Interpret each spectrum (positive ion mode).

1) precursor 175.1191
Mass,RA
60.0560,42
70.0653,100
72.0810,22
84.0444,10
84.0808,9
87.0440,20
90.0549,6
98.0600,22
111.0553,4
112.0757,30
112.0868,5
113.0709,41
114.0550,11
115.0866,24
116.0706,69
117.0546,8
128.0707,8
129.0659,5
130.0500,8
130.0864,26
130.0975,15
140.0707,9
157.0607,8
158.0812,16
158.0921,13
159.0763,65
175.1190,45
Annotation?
The ion is C6H15N4O2+. Possibly formed in the source. Estimated probability 1.00. Retention 15 s.
Fragment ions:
- 70.0653 = C4H8N+
- 72.0810 = C4H10N+
- 84.0444 = C4H6NO+ (C2H9N3O lost)
- 84.0808 = C5H10N+ (CH5N3O2 lost)
- 87.0440 = C4H7O2+ (C2H8N4 lost)
- 90.0549 = C3H8NO2+ (C3H7N3 lost)
- 98.0600 = C5H8NO+ (CH7N3O lost)
- 111.0553 = C5H7N2O+ (CH8N2O lost)
- 112.0868 = C5H10N3+ (CH5NO2 lost)
- 113.0709 = C5H9N2O+ (CH6N2O lost)
- 114.0550 = C5H8NO2+ (CH7N3 lost)
- 115.0866 = C5H11N2O+ (CH4N2O lost)
- 116.0706 = C5H10NO2+ (CH5N3 lost)
- 129.0659 = C5H9N2O2+ (CH6N2 lost)
- 130.0975 = C5H12N3O+ (CH3NO lost)
- 158.0921 = C6H12N3O2+ (NH3 lost)
- 175.1190 = C6H15N4O2+ (precursor)

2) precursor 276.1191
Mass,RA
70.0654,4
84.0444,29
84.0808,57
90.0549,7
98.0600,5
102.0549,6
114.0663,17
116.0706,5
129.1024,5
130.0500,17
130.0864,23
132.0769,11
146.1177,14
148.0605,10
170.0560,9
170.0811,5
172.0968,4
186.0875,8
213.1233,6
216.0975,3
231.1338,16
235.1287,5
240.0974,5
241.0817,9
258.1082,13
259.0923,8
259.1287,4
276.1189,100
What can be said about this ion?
Ion formula probably C10H18N3O6+. Estimated probability 0.81. Retention 15 s.
Fragment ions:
- 70.0654 = C4H8N+
- 84.0444 = C4H6NO+
- 84.0808 = C5H10N+
- 90.0549 = C3H8NO2+
- 98.0600 = C5H8NO+
- 102.0549 = C4H8NO2+
- 114.0663 = C4H8N3O+
- 129.1024 = C6H13N2O+
- 130.0500 = C5H8NO3+
- 130.0864 = C6H12NO2+
- 132.0769 = C4H10N3O2+
- 146.1177 = C7H16NO2+
- 148.0605 = C5H10NO4+
- 170.0560 = C6H8N3O3+
- 170.0811 = C8H12NO3+
- 172.0968 = C8H14NO3+
- 186.0875 = C7H12N3O3+ (C3H6O3 lost)
- 216.0975 = C8H14N3O4+ (C2H4O2 lost)
- 240.0974 = C10H14N3O4+ (2 H2O lost)
- 241.0817 = C10H13N2O5+ (H2O + NH3 lost)
- 258.1082 = C10H16N3O5+ (H2O lost)
- 259.0923 = C10H15N2O6+ (NH3 lost)
- 276.1189 = C10H18N3O6+ (precursor)

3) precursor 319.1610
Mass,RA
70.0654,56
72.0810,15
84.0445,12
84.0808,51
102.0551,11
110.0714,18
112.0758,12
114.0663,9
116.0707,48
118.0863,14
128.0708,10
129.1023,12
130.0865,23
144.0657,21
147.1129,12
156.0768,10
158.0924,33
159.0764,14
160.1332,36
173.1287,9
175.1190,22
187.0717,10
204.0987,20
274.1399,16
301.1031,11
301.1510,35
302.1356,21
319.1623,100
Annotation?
Ion C12H23N4O6+, likely [M+H]+ of C12H22N4O6; structure open. Estimated probability 0.82. Retention 16 s.
Fragment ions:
- 70.0654 = C4H8N+
- 72.0810 = C4H10N+
- 84.0445 = C4H6NO+
- 84.0808 = C5H10N+
- 102.0551 = C4H8NO2+
- 110.0714 = C5H8N3+
- 112.0758 = C6H10NO+
- 114.0663 = C4H8N3O+
- 116.0707 = C5H10NO2+
- 118.0863 = C5H12NO2+
- 128.0708 = C6H10NO2+
- 129.1023 = C6H13N2O+
- 130.0865 = C6H12NO2+
- 144.0657 = C6H10NO3+
- 147.1129 = C6H15N2O2+
- 156.0768 = C6H10N3O2+
- 158.0924 = C6H12N3O2+
- 159.0764 = C6H11N2O3+
- 160.1332 = C8H18NO2+
- 173.1287 = C8H17N2O2+
- 175.1190 = C6H15N4O2+
- 187.0717 = C7H11N2O4+
- 204.0987 = C7H14N3O4+
- 274.1399 = C11H20N3O5+ (CH3NO lost)
- 301.1510 = C12H21N4O5+ (H2O lost)
- 302.1356 = C12H20N3O6+ (NH3 lost)
- 319.1623 = C12H23N4O6+ (precursor)
Possible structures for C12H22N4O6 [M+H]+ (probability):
- 0.23 N=C(NCCCC(N)C(=O)O)NC(CCCC(=O)O)C(=O)O
- 0.04 N=C(N)NCCCC(NC(CCCC(=O)O)C(=O)O)C(=O)O
- 0.73 not listed

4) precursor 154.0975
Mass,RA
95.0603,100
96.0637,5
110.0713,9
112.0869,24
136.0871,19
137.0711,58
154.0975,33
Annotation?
The ion is C7H12N3O+. Estimated probability 1.00. Retention 16 s.
Fragment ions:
- 95.0603 = C5H7N2+ (C2H5NO lost)
- 110.0713 = C5H8N3+ (C2H4O lost)
- 112.0869 = C5H10N3+ (C2H2O lost)
- 136.0871 = C7H10N3+ (H2O lost)
- 137.0711 = C7H9N2O+ (NH3 lost)
- 154.0975 = C7H12N3O+ (precursor)

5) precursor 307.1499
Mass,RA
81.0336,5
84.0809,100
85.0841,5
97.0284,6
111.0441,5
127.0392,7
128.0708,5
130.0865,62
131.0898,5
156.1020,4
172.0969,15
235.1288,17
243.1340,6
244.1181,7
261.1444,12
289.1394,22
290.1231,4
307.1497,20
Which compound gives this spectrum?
Ion C12H23N2O7+, likely [M+H]+ of C12H22N2O7; structure open. Class: Carboxylic acids and derivatives. Estimated probability 0.94. Retention 17 s.
Fragment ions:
- 81.0336 = C5H5O+
- 84.0809 = C5H10N+
- 97.0284 = C5H5O2+
- 111.0441 = C6H7O2+
- 127.0392 = C6H7O3+
- 128.0708 = C6H10NO2+
- 130.0865 = C6H12NO2+
- 156.1020 = C8H14NO2+
- 172.0969 = C8H14NO3+
- 235.1288 = C9H19N2O5+ (C3H4O2 lost)
- 243.1340 = C11H19N2O4+ (CH2O2 + H2O lost)
- 244.1181 = C11H18NO5+ (CH5NO2 lost)
- 261.1444 = C11H21N2O5+ (CH2O2 lost)
- 289.1394 = C12H21N2O6+ (H2O lost)
- 290.1231 = C12H20NO7+ (NH3 lost)
- 307.1497 = C12H23N2O7+ (precursor)

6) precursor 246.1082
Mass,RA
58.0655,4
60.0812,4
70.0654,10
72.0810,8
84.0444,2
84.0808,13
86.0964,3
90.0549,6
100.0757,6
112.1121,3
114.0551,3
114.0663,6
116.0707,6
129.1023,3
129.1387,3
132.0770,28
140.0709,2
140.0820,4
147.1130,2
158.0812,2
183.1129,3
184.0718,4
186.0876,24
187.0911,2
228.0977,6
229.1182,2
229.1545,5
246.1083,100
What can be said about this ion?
The ion is C9H16N3O5+. Estimated probability 0.97. Retention 17 s.
Fragment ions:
- 58.0655 = C3H8N+
- 60.0812 = C3H10N+
- 70.0654 = C4H8N+
- 72.0810 = C4H10N+
- 84.0444 = C4H6NO+
- 84.0808 = C5H10N+
- 86.0964 = C5H12N+
- 90.0549 = C3H8NO2+
- 100.0757 = C5H10NO+
- 112.1121 = C7H14N+
- 114.0551 = C5H8NO2+
- 114.0663 = C4H8N3O+
- 116.0707 = C5H10NO2+
- 129.1023 = C6H13N2O+
- 132.0770 = C4H10N3O2+
- 140.0709 = C7H10NO2+
- 140.0820 = C6H10N3O+
- 147.1130 = C6H15N2O2+ (C3HNO3 lost)
- 158.0812 = C7H12NO3+ (C2H4N2O2 lost)
- 184.0718 = C7H10N3O3+ (C2H6O2 lost)
- 186.0876 = C7H12N3O3+ (C2H4O2 lost)
- 228.0977 = C9H14N3O4+ (H2O lost)
- 246.1083 = C9H16N3O5+ (precursor)

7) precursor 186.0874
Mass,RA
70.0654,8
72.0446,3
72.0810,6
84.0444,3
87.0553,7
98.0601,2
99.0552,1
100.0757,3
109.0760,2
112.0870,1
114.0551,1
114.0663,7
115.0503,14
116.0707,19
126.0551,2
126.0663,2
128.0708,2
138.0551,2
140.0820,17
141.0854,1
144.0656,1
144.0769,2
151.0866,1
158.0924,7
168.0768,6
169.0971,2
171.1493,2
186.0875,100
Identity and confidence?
Ion formula probably C7H12N3O3+. Estimated probability 0.81. Retention 18 s.
Fragment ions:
- 70.0654 = C4H8N+
- 72.0446 = C3H6NO+
- 72.0810 = C4H10N+
- 84.0444 = C4H6NO+
- 87.0553 = C3H7N2O+ (C4H5NO2 lost)
- 98.0601 = C5H8NO+ (C2H4N2O2 lost)
- 99.0552 = C4H7N2O+ (C3H5NO2 lost)
- 100.0757 = C5H10NO+ (C2H2N2O2 lost)
- 109.0760 = C6H9N2+ (CH3NO3 lost)
- 112.0870 = C5H10N3+ (C2H2O3 lost)
- 114.0551 = C5H8NO2+ (C2H4N2O lost)
- 114.0663 = C4H8N3O+ (C3H4O2 lost)
- 115.0503 = C4H7N2O2+ (C3H5NO lost)
- 116.0707 = C5H10NO2+ (C2H2N2O lost)
- 126.0551 = C6H8NO2+ (CH4N2O lost)
- 126.0663 = C5H8N3O+ (C2H4O2 lost)
- 128.0708 = C6H10NO2+ (CH2N2O lost)
- 140.0820 = C6H10N3O+ (CH2O2 lost)
- 144.0656 = C6H10NO3+ (CH2N2 lost)
- 144.0769 = C5H10N3O2+ (C2H2O lost)
- 158.0924 = C6H12N3O2+ (CO lost)
- 168.0768 = C7H10N3O2+ (H2O lost)
- 186.0875 = C7H12N3O3+ (precursor)

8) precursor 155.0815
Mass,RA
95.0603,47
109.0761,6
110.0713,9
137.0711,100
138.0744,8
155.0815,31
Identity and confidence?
Ion C7H11N2O2+, likely [M+H]+ of C7H10N2O2; structure open. Estimated probability 0.99. Retention 19 s.
Fragment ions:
- 95.0603 = C5H7N2+ (C2H4O2 lost)
- 109.0761 = C6H9N2+ (CH2O2 lost)
- 137.0711 = C7H9N2O+ (H2O lost)
- 155.0815 = C7H11N2O2+ (precursor)
Possible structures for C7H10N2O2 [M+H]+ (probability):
- 0.10 3-(1-methylimidazol-4-yl)propanoic acid, Cn1cnc(CCC(=O)O)c1
- 0.90 not listed

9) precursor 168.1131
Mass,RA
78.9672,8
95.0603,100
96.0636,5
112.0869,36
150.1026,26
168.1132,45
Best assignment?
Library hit: CCC(=O)NCCc1c[nH]cn1; C8H13N3O; [M+H]+. Retention 20 s.
Fragment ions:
- 95.0603 = C5H7N2+ from *CCc1c[nH]cn1
- 112.0869 = C5H10N3+ from *NCCc1c[nH]cn1
- 150.1026 = C8H12N3+ (H2O lost)
- 168.1132 = C8H14N3O+ (precursor)

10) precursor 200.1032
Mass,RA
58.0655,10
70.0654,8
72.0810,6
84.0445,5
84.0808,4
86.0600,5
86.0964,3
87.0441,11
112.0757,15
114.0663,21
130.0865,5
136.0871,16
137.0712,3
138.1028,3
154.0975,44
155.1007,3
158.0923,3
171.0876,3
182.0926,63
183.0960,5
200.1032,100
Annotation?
Ion C8H14N3O3+, likely [M+H]+ of C8H13N3O3; structure open. Estimated probability 0.75. Retention 20 s.
Fragment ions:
- 58.0655 = C3H8N+
- 70.0654 = C4H8N+
- 72.0810 = C4H10N+
- 84.0445 = C4H6NO+
- 84.0808 = C5H10N+
- 86.0600 = C4H8NO+
- 86.0964 = C5H12N+
- 87.0441 = C4H7O2+
- 112.0757 = C6H10NO+ (C2H4N2O2 lost)
- 114.0663 = C4H8N3O+ (C4H6O2 lost)
- 130.0865 = C6H12NO2+ (C2H2N2O lost)
- 136.0871 = C7H10N3+ (CH2O2 + H2O lost)
- 137.0712 = C7H9N2O+ (CH5NO2 lost)
- 138.1028 = C7H12N3+ (CH2O3 lost)
- 154.0975 = C7H12N3O+ (CH2O2 lost)
- 158.0923 = C6H12N3O2+ (C2H2O lost)
- 182.0926 = C8H12N3O2+ (H2O lost)
- 200.1032 = C8H14N3O3+ (precursor)

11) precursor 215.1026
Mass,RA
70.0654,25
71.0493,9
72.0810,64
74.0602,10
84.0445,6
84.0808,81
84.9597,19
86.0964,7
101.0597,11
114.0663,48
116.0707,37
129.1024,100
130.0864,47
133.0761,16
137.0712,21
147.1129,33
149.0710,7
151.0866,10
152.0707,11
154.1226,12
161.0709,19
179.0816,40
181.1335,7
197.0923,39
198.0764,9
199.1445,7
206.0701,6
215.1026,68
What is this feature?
Ion C9H15N2O4+, likely [M+H]+ of C9H14N2O4; structure open. Estimated probability 0.94. Retention 21 s.
Fragment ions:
- 70.0654 = C4H8N+
- 71.0493 = C4H7O+
- 72.0810 = C4H10N+
- 74.0602 = C3H8NO+
- 84.0445 = C4H6NO+
- 84.0808 = C5H10N+
- 86.0964 = C5H12N+
- 101.0597 = C5H9O2+
- 116.0707 = C5H10NO2+ (C4H5NO2 lost)
- 129.1024 = C6H13N2O+ (C3H2O3 lost)
- 130.0864 = C6H12NO2+ (C3H3NO2 lost)
- 133.0761 = C8H9N2+ (CH6O4 lost)
- 137.0712 = C7H9N2O+ (C2H6O3 lost)
- 149.0710 = C8H9N2O+ (CH6O3 lost)
- 151.0866 = C8H11N2O+ (CH2O2 + H2O lost)
- 152.0707 = C8H10NO2+ (CH5NO2 lost)
- 161.0709 = C9H9N2O+ (3 H2O lost)
- 179.0816 = C9H11N2O2+ (2 H2O lost)
- 197.0923 = C9H13N2O3+ (H2O lost)
- 198.0764 = C9H12NO4+ (NH3 lost)
- 215.1026 = C9H15N2O4+ (precursor)
Possible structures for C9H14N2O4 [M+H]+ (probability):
- 0.06 1-(5-methylpyrazin-2-yl)butane-1,2,3,4-tetrol, Cc1cnc(C(O)C(O)C(O)CO)cn1
- 0.04 1-(6-methylpyrazin-2-yl)butane-1,2,3,4-tetrol, Cc1cncc(C(O)C(O)C(O)CO)n1
- 0.90 not listed

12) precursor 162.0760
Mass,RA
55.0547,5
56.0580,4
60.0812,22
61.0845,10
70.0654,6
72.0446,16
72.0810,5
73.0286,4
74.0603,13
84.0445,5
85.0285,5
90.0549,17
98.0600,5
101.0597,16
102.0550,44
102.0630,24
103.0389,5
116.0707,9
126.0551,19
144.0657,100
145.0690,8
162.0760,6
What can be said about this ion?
The ion is C6H12NO4+. Estimated probability 1.00. Retention 21 s.
Fragment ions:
- 55.0547 = C4H7+
- 60.0812 = C3H10N+
- 70.0654 = C4H8N+ (C2H4O4 lost)
- 72.0446 = C3H6NO+ (C3H6O3 lost)
- 72.0810 = C4H10N+ (C2H2O4 lost)
- 73.0286 = C3H5O2+ (C3H7NO2 lost)
- 74.0603 = C3H8NO+ (C3H4O3 lost)
- 84.0445 = C4H6NO+ (C2H6O3 lost)
- 85.0285 = C4H5O2+ (C2H7NO2 lost)
- 90.0549 = C3H8NO2+ (C3H4O2 lost)
- 98.0600 = C5H8NO+ (CH2O2 + H2O lost)
- 101.0597 = C5H9O2+ (CH3NO2 lost)
- 102.0550 = C4H8NO2+ (C2H4O2 lost)
- 103.0389 = C4H7O3+ (C2H5NO lost)
- 116.0707 = C5H10NO2+ (CH2O2 lost)
- 126.0551 = C6H8NO2+ (2 H2O lost)
- 144.0657 = C6H10NO3+ (H2O lost)
- 162.0760 = C6H12NO4+ (precursor)

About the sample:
Sample origin: Homo sapiens
Instrument: Q Exactive
Study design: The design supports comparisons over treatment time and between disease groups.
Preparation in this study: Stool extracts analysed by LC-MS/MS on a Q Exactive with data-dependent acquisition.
Clinical group: Crohn's disease
Time: week 4
Material: feces
Dataset: Untargeted Metabolomics Samples UCSD
MassIVE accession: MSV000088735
